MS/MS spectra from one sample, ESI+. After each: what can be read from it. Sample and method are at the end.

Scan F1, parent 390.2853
strong (>30%): 83.086 [C6H11+] 111.081 [C7H11O+] 139.075 [C8H11O2+] 189.112 [C9H17O4+]
medium (5-30%): 93.070 [C7H9+] 97.101 [C7H13+] 125.096 [C8H13O+] 135.117 [C10H15+] 143.107 [C8H15O2+] 153.128 [C10H17O+] 157.086 [C8H13O3+] 171.102 [C9H15O3+] 203.128 [C10H19O4+] 359.243 [C19H35O6+ (CH5N lost)]
weak (<5%): 79.055 81.070 95.086 97.065 107.086 [C8H11+] 121.065 121.101 129.091 135.081 [C9H11O+] 139.112 153.091 175.097 185.117 [C10H17O3+] 217.144
Assignment: Ion C20H40NO6+, likely [M+NH4]+ of C20H36O6; structure open. Estimated probability 0.90. RT 638 s.

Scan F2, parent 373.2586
strong (>30%): 111.044 [C6H7O2+] 115.076 [C6H11O2+] 129.055 [C6H9O3+] 143.070 [C7H11O3+] 161.081 [C7H13O4+]
medium (5-30%): 81.070 [C6H9+] 83.049 [C5H7O+] 83.086 [C6H11+] 93.070 [C7H9+] 95.086 [C7H11+] 97.065 [C6H9O+] 97.101 [C7H13+] 101.060 [C5H9O2+] 105.070 [C8H9+] 107.086 [C8H11+] 109.101 [C8H13+] 121.101 [C9H13+] 133.101 [C10H13+] 147.065 [C6H11O4+] 163.148 [C12H19+] 181.159 [C12H21O+] 213.185 [C13H25O2+]
weak (<5%): 119.086 [C9H11+] 123.117 131.086 [C10H11+] 135.117 [C10H15+] 145.102 [C11H13+] 147.117 [C11H15+]
Assignment: Ion C20H37O6+, likely [M+H]+ of C20H36O6; structure open. Class: Fatty Acyls. Estimated probability 0.99. RT 642 s.

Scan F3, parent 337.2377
strong (>30%): 79.055 [C6H7+] 81.070 [C6H9+] 87.081 [C5H11O+] 93.070 [C7H9+] 95.086 [C7H11+] 107.049 [C7H7O+] 119.086 [C9H11+] 121.101 [C9H13+] 133.101 [C10H13+] 175.112 [C12H15O+] 185.097 [C13H13O+] 305.210
medium (5-30%): 91.054 [C7H7+] 97.065 [C6H9O+] 105.070 [C8H9+] 107.086 [C8H11+] 109.065 [C7H9O+] 109.101 [C8H13+] 127.075 [C7H11O2+] 131.086 [C10H11+] 147.117 [C11H15+] 149.096 [C10H13O+] 157.101 [C12H13+] 159.081 [C11H11O+] 161.096 [C11H13O+] 203.107 207.138 [C13H19O2+] 337.237 [C20H33O4+ (precursor)]
Assignment: Ion formula C20H33O4+; adduct and structure open. Estimated probability 1.00. RT 627 s.

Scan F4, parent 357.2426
strong (>30%): 79.054 [C6H7+] 81.070 [C6H9+] 85.065 [C5H9O+] 91.054 [C7H7+] 93.070 [C7H9+] 95.086 [C7H11+] 105.070 [C8H9+] 107.086 [C8H11+] 109.065 [C7H9O+] 117.070 [C9H9+] 119.086 [C9H11+] 129.070 [C10H9+] 131.086 [C10H11+] 133.101 [C10H13+] 141.070 [C11H9+] 143.086 [C11H11+] 145.101 [C11H13+] 155.086 [C12H11+] 157.101 [C12H13+] 159.117 [C12H15+] 167.085 [C13H11+] 169.101 [C13H13+] 171.117 [C13H15+] 181.101 [C14H13+] 183.117 [C14H15+] 357.243 [C23H33O3+ (precursor)]
medium (5-30%): 195.117 [C15H15+] 209.132 [C16H17+]
Assignment: Ion formula C23H33O3+; adduct and structure open. Estimated probability 1.00. RT 645 s.

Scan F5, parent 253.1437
strong (>30%): 193.123 [C12H17O2+ (C2H4O2 lost)] 221.117 [C13H17O3+ (CH4O lost)]
medium (5-30%): 137.060 [C8H9O2+] 165.055 [C9H9O3+ (C5H12O lost)] 221.153 253.141 [C14H21O4+ (precursor)]
weak (<5%): 81.070 83.086 95.086 105.070 109.101 115.039 119.086 121.101 133.101 [C10H13+] 137.097 147.117 151.112 161.133 165.091 165.127 169.101 175.111 175.148 179.143 [C12H19O+ (C2H2O3 lost)] 209.132 211.148 239.128
Assignment: Ion C14H21O4+, likely [M+H]+ of C14H20O4; structure open. Estimated probability 0.96. RT 629 s.
Chance of each structure for C14H20O4 [M+H]+: COC(=O)CCC(=O)C1=C(C)C(=O)CCC1(C)C (in silico) 9%; COC(=O)C1(C)CC2C(=O)CC1(C)C(=O)C2(C)C 7%; something else 84%

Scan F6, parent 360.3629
strong (>30%): 91.054 [C7H7+] 360.363 [C25H46N+ (precursor)]
medium (5-30%): 268.300 [C18H38N+ (C7H8 lost)]
weak (<5%): 81.070 95.086 119.086 247.169 279.196
Assignment: Ion formula C25H46N+; adduct and structure open. Class: Benzene and substituted derivatives. Estimated probability 1.00. RT 632 s.

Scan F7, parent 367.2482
strong (>30%): 209.117 [C12H17O3+] 221.154 [C14H21O2+] 237.112 [C13H17O4+] 311.186 [C17H27O5+ (C4H8 lost)]
medium (5-30%): 81.070 [C6H9+] 83.049 [C5H7O+] 87.081 [C5H11O+] 93.070 [C7H9+] 95.086 [C7H11+] 107.085 [C8H11+] 109.065 [C7H9O+] 109.101 [C8H13+] 119.086 [C9H11+] 121.101 [C9H13+] 131.085 [C10H11+] 133.101 [C10H13+] 145.101 [C11H13+] 149.024 [C8H5O3+] 149.096 [C10H13O+] 150.027 153.055 [C8H9O3+] 159.117 [C12H15+] 191.144 [C13H19O+] 219.117 255.123 [C13H19O5+] 293.176 [C17H25O4+ (C4H10O lost)] 303.195 [C19H27O3+ (C2H8O2 lost)] 335.223 [C20H31O4+ (CH4O lost)]
Assignment: Best ion formula, uncertain: C21H35O5+. Estimated probability 0.82. RT 639 s.

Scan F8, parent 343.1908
strong (>30%): 149.060 [C9H9O2+] 227.107 [C15H15O2+]
medium (5-30%): 79.054 [C6H7+] 81.070 [C6H9+] 91.054 [C7H7+] 93.070 [C7H9+] 97.065 [C6H9O+] 105.070 [C8H9+] 107.049 [C7H7O+] 109.065 [C7H9O+] 111.044 [C6H7O2+] 117.070 [C9H9+] 119.086 [C9H11+] 121.065 [C8H9O+] 133.101 [C10H13+] 135.081 [C9H11O+] 143.086 [C11H11+] 147.081 [C10H11O+] 161.096 [C11H13O+] 163.076 [C10H11O2+] 171.081 [C12H11O+] 189.091 [C12H13O2+] 199.112 [C14H15O+] 201.092 [C13H13O2+] 215.107 [C14H15O2+] 255.138 [C17H19O2+ (C4H8O2 lost)] 311.165 [C20H23O3+ (CH4O lost)] 343.191 [C21H27O4+ (precursor)]
Assignment: Ion formula C21H27O4+; adduct and structure open. Estimated probability 1.00. RT 631 s.

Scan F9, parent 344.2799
strong (>30%): 99.081 [C6H11O+] 197.154 [C12H21O2+] 277.217 [C18H29O2+ (CH9NO2 lost)] 295.227 [C18H31O3+ (CH7NO lost)]
medium (5-30%): 81.070 [C6H9+] 95.086 [C7H11+] 121.101 [C9H13+] 161.133 [C12H17+] 179.143 [C12H19O+] 215.164 [C12H23O3+] 229.180 [C13H25O3+] 271.227 [C16H31O3+ (C3H7NO lost)] 309.243 [C19H33O3+ (H2O + NH3 lost)] 327.253 [C19H35O4+ (NH3 lost)]
weak (<5%): 83.086 93.070 105.070 107.086 109.101 119.086 127.112 133.101 135.117 147.117 151.112 235.206 249.222 253.216
Assignment: Ion formula C19H38NO4+; adduct and structure open. Estimated probability 0.99. RT 634 s.

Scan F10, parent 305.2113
strong (>30%): 81.070 [C6H9+] 91.054 [C7H7+] 97.065 [C6H9O+] 117.055 [C5H9O3+] 119.086 [C9H11+] 133.101 [C10H13+] 161.096 [C11H13O+] 175.112 [C12H15O+] 255.175 [C18H23O+ (CH6O2 lost)] 273.185 [C18H25O2+ (CH4O lost)] 305.211 [C19H29O3+ (precursor)]
medium (5-30%): 79.055 [C6H7+] 93.070 [C7H9+] 95.086 [C7H11+] 105.070 [C8H9+] 107.086 [C8H11+] 109.065 [C7H9O+] 117.070 [C9H9+] 121.101 [C9H13+] 123.081 [C8H11O+] 131.086 [C10H11+] 143.086 [C11H11+] 145.101 [C11H13+] 147.117 [C11H15+] 149.096 [C10H13O+] 157.101 [C12H13+] 159.117 [C12H15+] 171.117 [C13H15+]
Assignment: Ion formula C19H29O3+; adduct and structure open. Estimated probability 1.00. RT 629 s.

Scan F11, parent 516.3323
strong (>30%): 293.139 [C16H21O5+] 351.196 481.295 [C30H41O5+ (H2O + NH3 lost)]
medium (5-30%): 163.039 [C9H7O3+] 205.050 [C11H9O4+] 237.076 [C12H13O5+] 281.081 [C17H13O4+] 365.211 393.207 425.232
weak (<5%): 177.055 215.107 219.102 233.118 239.071 [C15H11O3+] 261.113 295.133 337.144 369.170 397.238 407.258 421.275 453.300
Assignment: Ion C30H46NO6+, likely [M+NH4]+ of C30H42O6; structure open. Class: Benzene and substituted derivatives. Estimated probability 0.94. RT 632 s.

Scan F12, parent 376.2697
strong (>30%): 81.070 [C6H9+] 101.060 [C5H9O2+] 111.044 [C6H7O2+] 115.075 [C6H11O2+] 121.101 [C9H13+] 129.055 [C6H9O3+] 139.112 [C9H15O+] 143.071 [C7H11O3+] 159.084 161.081 [C7H13O4+] 171.138 [C10H19O2+] 295.172 327.196 331.227
medium (5-30%): 83.049 [C5H7O+] 93.070 [C7H9+] 95.086 [C7H11+] 97.065 [C6H9O+] 97.101 [C7H13+] 107.086 [C8H11+] 109.101 [C8H13+] 119.086 [C9H11+] 127.058 129.074 133.101 [C10H13+] 147.065 [C6H11O4+] 149.133 [C11H17+] 167.143 [C11H19O+]
Assignment: Ion C19H38NO6+, likely [M+NH4]+ of C19H34O6; structure open. Estimated probability 0.93. RT 633 s.
Chance of each structure for C19H34O6 [M+NH4]+: O=C(O)CCCCCCCCCCCOC(=O)CCCCCC(=O)O (in silico) 12%; COC(=O)CCCCCCCCCCOC(=O)CCCCCC(=O)O (in silico) 3%; something else 85%

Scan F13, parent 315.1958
strong (>30%): 203.070 [C12H11O3+] 259.133 [C16H19O3+ (C4H8 lost)] 315.196 [C20H27O3+ (precursor)]
medium (5-30%): 91.054 [C7H7+] 100.076 131.086 [C10H11+] 259.101 283.170 [C19H23O2+ (CH4O lost)]
weak (<5%): 81.070 [C6H9+] 92.058 93.070 [C7H9+] 95.086 [C7H11+] 101.079 105.070 [C8H9+] 107.085 [C8H11+] 119.086 [C9H11+] 121.101 [C9H13+] 123.081 [C8H11O+] 133.101 [C10H13+] 141.091 [C8H13O2+] 145.101 [C11H13+] 149.097 [C10H13O+] 157.101 [C12H13+] 159.117 [C12H15+] 171.117 [C13H15+] 173.133 [C13H17+] 255.175 [C18H23O+ (C2H4O2 lost)] 283.206
Assignment: Ion formula C20H27O3+; adduct and structure open. Estimated probability 1.00. RT 627 s.

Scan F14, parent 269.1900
strong (>30%): 269.190 [C19H25O+ (precursor)]
medium (5-30%): 95.086 [C7H11+] 133.101 [C10H13+] 147.081 [C10H11O+] 213.128 [C15H17O+ (C4H8 lost)] 227.143 [C16H19O+ (C3H6 lost)]
weak (<5%): 81.070 [C6H9+] 83.086 [C6H11+] 91.054 [C7H7+] 93.070 [C7H9+] 107.086 [C8H11+] 109.101 [C8H13+] 119.086 [C9H11+] 121.101 [C9H13+] 131.085 [C10H11+] 135.117 [C10H15+] 149.096 [C10H13O+] 171.117 [C13H15+ (C6H10O lost)] 173.133 [C13H17+ (C6H8O lost)] 175.112 [C12H15O+ (C7H10 lost)] 185.097 [C13H13O+ (C6H12 lost)] 187.112 [C13H15O+ (C6H10 lost)] 199.112 [C14H15O+ (C5H10 lost)] 209.132 [C16H17+ (C3H8O lost)] 211.148 [C16H19+ (C3H6O lost)] 226.136 [C16H18O+•] 241.159 [C17H21O+ (C2H4 lost)] 251.180 [C19H23+ (H2O lost)]
Assignment: Ion formula C19H25O+; adduct and structure open. Estimated probability 1.00. RT 645 s.

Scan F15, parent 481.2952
strong (>30%): 351.196 [C23H27O3+] 481.296 [C30H41O5+ (precursor)]
medium (5-30%): 365.212 [C24H29O3+] 393.207 [C25H29O4+ (C5H12O lost)] 425.233 [C26H33O5+ (C4H8 lost)]
weak (<5%): 93.070 95.085 109.101 133.101 239.071 260.101 281.082 295.133 [C19H19O3+] 309.149 337.144 369.171 397.238 [C25H33O4+ (C5H8O lost)] 407.259 [C27H35O3+ (C3H6O2 lost)] 421.275 [C28H37O3+ (C2H4O2 lost)] 449.271 453.301 [C29H41O4+ (CO lost)]
Assignment: Ion formula C30H41O5+; adduct and structure open. Estimated probability 0.94. RT 632 s.

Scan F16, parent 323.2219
strong (>30%): 165.091 [C10H13O2+] 193.123 [C12H17O2+] 291.196 [C18H27O3+ (CH4O lost)]
medium (5-30%): 79.054 [C6H7+] 81.070 [C6H9+] 93.070 [C7H9+] 97.101 [C7H13+] 99.081 [C6H11O+] 107.086 [C8H11+] 109.101 [C8H13+] 125.096 [C8H13O+] 135.081 [C9H11O+] 151.112 [C10H15O+] 153.091 [C9H13O2+] 171.102 [C9H15O3+] 177.128 [C12H17O+] 203.128 [C10H19O4+] 245.190 [C17H25O+ (C2H6O3 lost)] 263.201 [C17H27O2+ (C2H4O2 lost)] 273.185 [C18H25O2+ (CH6O2 lost)]
weak (<5%): 83.086 91.054 117.070 165.127 175.112 [C12H15O+] 179.107 179.143 205.159 [C14H21O+]
Assignment: Ion C19H31O4+, likely [M+H]+ of C19H30O4; structure open. Estimated probability 0.97. RT 640 s.

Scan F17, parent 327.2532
strong (>30%): 81.070 [C6H9+] 95.049 [C6H7O+] 95.086 [C7H11+] 99.081 [C6H11O+] 101.060 [C5H9O2+] 109.101 [C8H13+] 121.101 [C9H13+] 129.055 [C6H9O3+] 137.060 [C8H9O2+] 138.063 197.154 [C12H21O2+] 277.217 [C18H29O2+ (CH6O2 lost)] 278.184 295.169 295.227 [C18H31O3+ (CH4O lost)] 296.194
medium (5-30%): 79.055 [C6H7+] 91.054 [C7H7+] 93.070 [C7H9+] 105.070 [C8H9+] 107.086 [C8H11+] 119.086 [C9H11+] 133.101 [C10H13+] 149.096 [C10H13O+] 179.143 [C12H19O+] 183.117 253.159 267.175
Assignment: Ion C19H35O4+, likely [M+H]+ of C19H34O4; structure open. Estimated probability 0.93. RT 635 s.

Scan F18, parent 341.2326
strong (>30%): 115.039 [C5H7O3+] 137.060 [C8H9O2+] 165.055 [C9H9O3+] 193.123 [C12H17O2+] 221.117 249.185 [C16H25O2+ (C3H8O3 lost)] 253.144 [C14H21O4+ (C5H12O lost)] 281.212 [C17H29O3+ (C2H4O2 lost)] 309.207 [C18H29O4+ (CH4O lost)]
medium (5-30%): 81.070 [C6H9+] 83.086 [C6H11+] 109.065 [C7H9O+] 119.086 [C9H11+] 123.044 [C7H7O2+] 133.101 [C10H13+] 147.117 [C11H15+] 151.112 [C10H15O+] 153.055 [C8H9O3+] 161.096 [C11H13O+] 175.112 [C12H15O+] 179.107 [C11H15O2+] 183.066 [C9H11O4+] 197.081 [C10H13O4+] 207.138 [C13H19O2+] 211.133 [C12H19O3+] 225.148 [C13H21O3+] 239.128 [C13H19O4+] 277.180 [C17H25O3+ (C2H8O2 lost)]
Assignment: Ion C19H33O5+, likely [M+H]+ of C19H32O5; structure open. Estimated probability 0.90. RT 630 s.

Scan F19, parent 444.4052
strong (>30%): 139.112 [C9H15O+] 185.117 [C10H17O3+] 203.128 [C10H19O4+]
medium (5-30%): 81.070 [C6H9+] 121.101 [C9H13+]
weak (<5%): 79.054 83.049 93.070 95.086 97.065 97.101 107.086 111.117 131.086 149.096 157.123 167.107 315.253 [C18H35O4+]
Assignment: Ion formula C26H54NO4+; adduct and structure open. Class: Fatty Acyls. Estimated probability 1.00. RT 628 s.

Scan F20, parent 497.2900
strong (>30%): 437.270 [C28H37O4+ (C2H4O2 lost)] 465.264 [C29H37O5+ (CH4O lost)]
medium (5-30%): 233.154 [C15H21O2+] 263.128 [C15H19O4+] 291.123 [C16H19O5+] 321.185 [C22H25O2+] 381.207 [C24H29O4+] 409.202 [C25H29O5+ (C5H12O lost)]
weak (<5%): 149.096 165.091 173.096 175.112 177.091 203.107 221.117 231.103 235.061 265.122 285.185 307.135 325.144 [C20H21O4+] 353.139 363.195 367.189 377.249 391.192 441.228 497.290 [C30H41O6+ (precursor)]
Assignment: Ion formula C30H41O6+; adduct and structure open. Estimated probability 1.00. RT 644 s.

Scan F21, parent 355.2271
strong (>30%): 91.054 [C7H7+] 105.070 [C8H9+] 119.086 [C9H11+] 131.086 [C10H11+] 133.101 [C10H13+] 147.117 [C11H15+] 157.102 [C12H13+] 175.112 [C12H15O+] 249.148 [C15H21O3+] 337.240
medium (5-30%): 79.055 [C6H7+] 81.070 [C6H9+] 93.070 [C7H9+] 95.086 [C7H11+] 107.086 [C8H11+] 117.070 [C9H9+] 129.070 [C10H9+] 133.065 [C9H9O+] 143.086 [C11H11+] 145.101 [C11H13+] 147.081 [C10H11O+] 149.096 [C10H13O+] 161.096 [C11H13O+] 173.097 [C12H13O+] 183.117 [C14H15+] 207.138 [C13H19O2+] 319.228 323.197
Assignment: Ion formula C23H31O3+; adduct and structure open. Estimated probability 1.00. RT 637 s.

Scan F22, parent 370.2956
strong (>30%): 121.065 [C8H9O+] 165.091 [C10H13O2+] 227.128 [C12H19O4+]
medium (5-30%): 85.101 [C6H13+] 89.060 93.070 [C7H9+] 133.086 139.076 [C8H11O2+]
weak (<5%): 91.054 95.049 103.054 147.081 [C10H11O+] 183.102 209.117 247.206 325.330
Assignment: Ion C21H40NO4+, likely [M+NH4]+ of C21H36O4; structure open. Class: Phenol ethers. Estimated probability 0.99. RT 636 s.
Chance of each structure for C21H36O4 [M+NH4]+: CCCCCCC(C)(C)c1ccc(OCCOCCOCCO)cc1 29%; something else 71%

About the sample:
Source given for the study: Ocean Environmental Samples
Acquired on: Q Exactive
This injection: method: Q Exactive LC-MS
Dataset: 220420 PlumesBlooms EnvMetabOrbi
